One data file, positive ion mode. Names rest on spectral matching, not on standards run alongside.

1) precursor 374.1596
374.1597 999 precursor
356.1501 295 C20H22NO5+ (loss of H2O)
296.1283 83 C18H18NO3+ (loss of C2H6O3)
314.1387 79 C18H20NO4+ (loss of C2H4O2)
338.1393 68 C20H20NO4+ (loss of 2 H2O)
339.1061 37
321.1325 29
268.1340 28 C17H18NO2+
339.1435 25
278.1181 23 C18H16NO2+ (loss of C2H8O4)
-> Ion C20H24NO6+, likely [M+H]+ of C20H23NO6; structure open. RT 198 s.

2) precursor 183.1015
99.0445 999 C5H7O2+ (loss of C5H8O)
125.0598 426 C7H9O2+ (loss of C3H6O)
183.1010 407 precursor
165.0909 378 C10H13O2+ (loss of H2O)
123.0806 359 C8H11O+ (loss of C2H4O2)
137.0961 323 C9H13O+ (loss of CH2O2)
155.1066 250 C9H15O2+ (loss of CO)
95.0860 226 C7H11+ (loss of C3H4O3)
127.0755 191 C7H11O2+ (loss of C3H4O)
124.0758 188
-> Composition C10H15O3+; not identified further. RT 184 s.

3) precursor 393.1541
393.1555 999 precursor
375.1445 501 C20H23O7+ (loss of H2O)
329.1390 269 C19H21O5+ (loss of CH2O2 + H2O)
357.1300 228
311.1270 206
181.1700 169
283.1331 163 C18H19O3+
269.1172 159 C17H17O3+
347.1505 147 C19H23O6+ (loss of CH2O2)
376.1383 135
-> Ion C20H25O8+, likely [M+H]+ of C20H24O8; structure open. RT 240 s.

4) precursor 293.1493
293.1507 999 precursor
275.1394 412 C15H19N2O3+ (loss of H2O)
84.0814 173 C5H10N+
247.1440 102 C14H19N2O2+ (loss of CH2O2)
213.0581 82
210.0760 60 C10H12NO4+ (loss of C5H9N)
257.1278 53
249.1590 45
192.0652 44 C10H10NO3+
276.1261 42
-> Ion C15H21N2O4+, likely [M+H]+ of C15H20N2O4; structure open. RT 212 s.

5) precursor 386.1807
172.1330 999 C9H18NO2+
351.1445 544 C18H23O7+ (loss of H2O + NH3)
333.1328 511
351.1050 472
369.1118 306
340.2111 259
287.1285 251 C17H19O4+ (loss of CH9NO4)
315.1221 240
305.1392 229 C17H21O5+ (loss of CH7NO3)
333.0967 223
-> Composition C18H28NO8+; not identified further. RT 198 s.

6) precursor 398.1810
363.1439 999 C19H23O7+ (loss of H2O + NH3)
345.1335 607 C19H21O6+ (loss of 2 H2O + NH3)
381.1581 534
317.1387 528 C18H21O5+ (loss of CH7NO3)
299.1277 427 C18H19O4+ (loss of CH9NO4)
363.1065 310
229.1218 308 C15H17O2+
381.1173 301
335.1439 298
335.1164 274
-> Ion C19H28NO8+, likely [M+NH4]+ of C19H24O8; structure open. RT 228 s.

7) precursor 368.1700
368.1728 999 precursor
333.1341 288 C18H21O6+ (loss of H2O + NH3)
351.1460 238
315.1238 172 C18H19O5+ (loss of 2 H2O + NH3)
287.1282 139 C17H19O4+ (loss of CH7NO3)
104.0710 122
305.1397 113 C17H21O5+ (loss of CH5NO2)
350.1688 100
333.0974 99
269.1185 96 C17H17O3+ (loss of CH9NO4)
-> Composition C18H26NO7+; not identified further. RT 220 s.

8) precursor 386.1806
333.1335 999 C18H21O6+ (loss of 2 H2O + NH3)
351.1435 962 C18H23O7+ (loss of H2O + NH3)
351.1065 598
324.1815 566 C17H26NO5+ (loss of CH2O3)
287.1278 505 C17H19O4+ (loss of CH9NO4)
305.1385 473 C17H21O5+ (loss of CH7NO3)
368.1670 420
133.0649 396 C9H9O+
315.1223 378
369.1118 376
-> Composition C18H28NO8+; not identified further. RT 208 s.

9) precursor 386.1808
386.1810 999 precursor
340.1758 190 C17H26NO6+ (loss of CH2O2)
324.1805 186 C17H26NO5+ (loss of CH2O3)
106.0655 91 C7H8N+
368.2076 74
172.0967 63 C8H14NO3+
136.0757 54 C8H10NO+
154.0863 47 C8H12NO2+
351.1082 42
151.0753 38 C9H11O2+
-> Composition C18H28NO8+; not identified further. RT 167 s.

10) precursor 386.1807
351.1441 999 C18H23O7+ (loss of H2O + NH3)
333.1333 814 C18H21O6+ (loss of 2 H2O + NH3)
369.1577 519
305.1383 481 C17H21O5+ (loss of CH7NO3)
351.1065 403
245.1183 337 C15H17O3+
287.1281 331 C17H19O4+ (loss of CH9NO4)
315.1229 318 C18H19O5+ (loss of H9NO3)
369.1099 276
269.1173 251 C17H17O3+
-> Ion C18H28NO8+, likely [M+NH4]+ of C18H24O8; structure open. RT 235 s.

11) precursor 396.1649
396.1668 999 precursor
361.1281 380 C19H21O7+ (loss of H2O + NH3)
379.1389 327 C19H23O8+ (loss of NH3)
343.1177 232 C19H19O6+ (loss of 2 H2O + NH3)
333.1325 189
378.1573 178
315.1226 163 C18H19O5+ (loss of CH7NO3)
269.1173 148 C17H17O3+
297.1127 119 C18H17O4+ (loss of CH9NO4)
150.0918 99 C9H12NO+
-> Composition C19H26NO8+; not identified further. RT 216 s.

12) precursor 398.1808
363.1442 999 C19H23O7+ (loss of H2O + NH3)
345.1336 799 C19H21O6+ (loss of 2 H2O + NH3)
381.1567 632
299.1283 373 C18H19O4+ (loss of CH9NO4)
317.1386 357 C18H21O5+ (loss of CH7NO3)
335.1497 286 C18H23O6+ (loss of CH5NO2)
171.1169 264 C13H15+
363.1064 243
381.1162 239
327.1233 226 C19H19O5+ (loss of H9NO3)
-> Ion C19H28NO8+, likely [M+NH4]+ of C19H24O8; structure open. RT 237 s.

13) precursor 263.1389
263.1403 999 precursor
245.1290 210 C14H17N2O2+ (loss of H2O)
227.1181 76 C14H15N2O+ (loss of 2 H2O)
245.0935 54
217.1376 32
123.0800 24 C8H11O+
200.1078 23 C13H14NO+ (loss of CH5NO2)
202.0865 22 C12H12NO2+ (loss of C2H7NO)
157.1011 18 C12H13+
246.1130 18 C14H16NO3+ (loss of NH3)
-> Composition C14H19N2O3+; not identified further. RT 170 s.

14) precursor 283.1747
89.0602 999 C4H9O2+ (*CCOCCO)
133.0859 481 C6H13O3+ (*CCOCCOCCO)
265.1546 179
177.1121 82 C8H17O4+ (*CCOCCOCCOCCO)
95.0860 50
237.1596 42
239.1488 25 C10H23O6+ (loss of C2H4O)
87.0446 22 C4H7O2+
195.1229 20 C8H19O5+ (*OCCOCCOCCOCCO)
-> Level 2: Hexaethylene glycol | C12H26O7 | [M+H]+ | OCCOCCOCCOCCOCCOCCO A positional isomer or stereoisomer could give the same spectrum. Belongs to Organic oxygen compounds > Organooxygen compounds. RT 177 s.

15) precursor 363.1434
177.0910 999 C11H13O2+
205.0858 636 C12H13O3+
345.1411 467
113.0599 327 C6H9O2+
299.1263 320
271.1339 279 C17H19O3+ (loss of C2H4O4)
159.0802 245 C11H11O+
345.1882 230
133.1011 206 C10H13+
317.1405 200
-> Ion C19H23O7+, likely [M+H]+ of C19H22O7; structure open. RT 217 s.

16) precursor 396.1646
361.1284 999 C19H21O7+ (loss of H2O + NH3)
379.1375 941
315.1228 554 C18H19O5+ (loss of CH7NO3)
343.1179 519 C19H19O6+ (loss of 2 H2O + NH3)
396.1613 474
333.1340 420 C18H21O6+ (loss of CH5NO2)
361.1664 346
343.1545 320
378.1543 273 C19H24NO7+ (loss of H2O)
287.1283 244 C17H19O4+
-> Composition C19H26NO8+; not identified further. RT 238 s.

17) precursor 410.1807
375.1451 999 C20H23O7+ (loss of H2O + NH3)
393.1598 522
357.1323 451
329.1379 428
392.1278 262
393.1164 251
392.1820 238
314.1537 227
375.1060 224
311.1283 209 C19H19O4+ (loss of CH9NO4)
-> Ion C20H28NO8+, likely [M+NH4]+ of C20H24O8; structure open. RT 233 s.

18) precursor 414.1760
396.1417 999 C19H24O9+•
379.1407 559
361.1273 454
333.1330 329 C18H21O6+ (loss of CH7NO3)
315.1219 295
397.1565 258
273.1115 253
397.1113 244
343.1178 238 C19H19O6+ (loss of H9NO3)
379.1006 227
-> Ion C19H28NO9+, likely [M+NH4]+ of C19H24O9; structure open. RT 195 s.

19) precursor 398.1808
363.1448 999 C19H23O7+ (loss of H2O + NH3)
345.1337 781 C19H21O6+ (loss of 2 H2O + NH3)
317.1388 564 C18H21O5+ (loss of CH7NO3)
381.1588 536
363.1056 492
299.1281 462 C18H19O4+ (loss of CH9NO4)
167.0704 381 C9H11O3+
381.1173 381
335.1492 378 C18H23O6+ (loss of CH5NO2)
229.1216 294
-> Ion C19H28NO8+, likely [M+NH4]+ of C19H24O8; structure open. RT 209 s.

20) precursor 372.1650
99.0444 999 C5H7O2+
337.1282 961 C17H21O7+ (loss of H2O + NH3)
319.1181 596 C17H19O6+ (loss of 2 H2O + NH3)
355.1389 490 C17H23O8+ (loss of NH3)
291.1232 447 C16H19O5+ (loss of CH7NO3)
309.1328 345
354.1367 328
273.1116 261
319.1546 216
245.1176 215 C15H17O3+
-> Ion C17H26NO8+, likely [M+NH4]+ of C17H22O8; structure open. RT 221 s.

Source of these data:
Source given for the study: environmental samples
MS platform: Q Exactive
Preparation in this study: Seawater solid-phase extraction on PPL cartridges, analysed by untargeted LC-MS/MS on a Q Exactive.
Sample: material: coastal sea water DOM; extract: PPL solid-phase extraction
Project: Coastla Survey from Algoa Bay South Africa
